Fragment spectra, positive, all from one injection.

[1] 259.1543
mz:121.068 ab:7 / mz:121.100 ab:14 C9H13+ / mz:123.039 ab:8 / mz:131.087 ab:14 C10H11+ / mz:151.073 ab:8 /
mz:181.125 ab:8 / mz:191.107 ab:11 C12H15O2+ loss of CH8O3 / mz:193.124 ab:14 C12H17O2+ loss of CH6O3 / mz:209.117 ab:100 C12H17O3+ loss of CH6O2 / mz:210.119 ab:14 /
mz:225.148 ab:17 / mz:227.127 ab:29 C12H19O4+ loss of CH4O / mz:241.142 ab:21 C13H21O4+ loss of H2O / mz:242.152 ab:8
Annotation: C13H23O5+; most likely C13H22O5 as [M+H]+. No structure assigned. (p = 0.90). Eluted at 4.4 min.

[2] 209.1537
mz:93.070 ab:72 C7H9+ / mz:107.086 ab:49 C8H11+ / mz:121.103 ab:17 / mz:135.081 ab:15 C9H11O+ loss of C4H10O / mz:135.116 ab:100 C10H15+ loss of C3H6O2 /
mz:136.121 ab:29 / mz:139.076 ab:21 C8H11O2+ loss of C5H10 / mz:149.133 ab:46 C11H17+ loss of C2H4O2 / mz:153.094 ab:17 / mz:177.128 ab:56 C12H17O+ loss of CH4O /
mz:177.162 ab:15 / mz:178.132 ab:17 / mz:200.933 ab:15 / mz:209.154 ab:92 precursor
Annotation: Ion formula C13H21O2+; adduct and structure open. (p = 1.00). Eluted at 5.4 min.
Ranked candidates: Methyl dihydrojasmonate, CCCCCC1C(=O)CCC1CC(=O)OC as [M+H-H2O]+, p=30%; COC(=O)CC1CC2CC1C1CCCC21 as [M+H]+, p=4%; methyl (E)-3-(2,6,6-trimethylcyclohexen-1-yl)prop-2-enoate, COC(=O)C=CC1=C(C)CCCC1(C)C as [M+H]+, p=3%; other, p=63%

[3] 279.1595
mz:149.024 ab:100 C8H5O3+ / mz:150.026 ab:11 / mz:205.089 ab:12 / mz:223.099 ab:5 / mz:279.162 ab:6 precursor
Annotation: C16H23O4+; most likely C16H22O4 as [M+H]+. No structure assigned. (p = 0.98). Eluted at 6.5 min.

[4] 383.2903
mz:82.942 ab:10 / mz:107.050 ab:10 C7H7O+ / mz:134.098 ab:11 / mz:149.098 ab:12 / mz:174.907 ab:10 /
mz:176.106 ab:23 C11H14NO+ / mz:193.975 ab:10 / mz:194.119 ab:56 C11H16NO2+ / mz:195.123 ab:11 / mz:212.129 ab:100 C11H18NO3+ /
mz:213.127 ab:12 / mz:286.182 ab:10 / mz:314.924 ab:16 / mz:366.262 ab:20 C21H36NO4+ loss of NH3
Annotation: Ion formula C21H39N2O4+; adduct and structure open. (p = 0.93). Eluted at 7.2 min.

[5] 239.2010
mz:83.084 ab:20 C6H11+ / mz:97.101 ab:33 C7H13+ / mz:121.101 ab:22 C9H13+ / mz:123.117 ab:16 C9H15+ / mz:125.095 ab:19 C8H13O+ /
mz:125.132 ab:21 C9H17+ / mz:135.119 ab:23 / mz:147.117 ab:21 / mz:151.115 ab:42 / mz:165.127 ab:19 C11H17O+ loss of C4H10O /
mz:203.180 ab:84 C15H23+ loss of 2 H2O / mz:221.189 ab:95 C15H25O+ loss of H2O / mz:222.193 ab:24 / mz:239.202 ab:100 precursor
Annotation: Ion formula C15H27O2+; adduct and structure open. (p = 0.99). Eluted at 7.3 min.
Ranked candidates for C15H26O2 [M+H]+: 1beta,6alpha-dihydroxy-4(14)-eudesmene, C=C1CCC(O)C2(C)CCC(C(C)C)C(O)C12, p=23%; other, p=77%

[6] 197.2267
mz:85.102 ab:100 C6H13+ / mz:86.105 ab:37 / mz:113.132 ab:28 C8H17+ loss of C6H12 / mz:156.183 ab:28
Annotation: Ion formula C14H29+; adduct and structure open. (p = 0.98). Eluted at 7.5 min.

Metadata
Organism listed for the study: Homo sapiens
Acquired on: maXis
Method: UPLC-Q-TOF maXis positive mode
Material: personal beauty product
Title: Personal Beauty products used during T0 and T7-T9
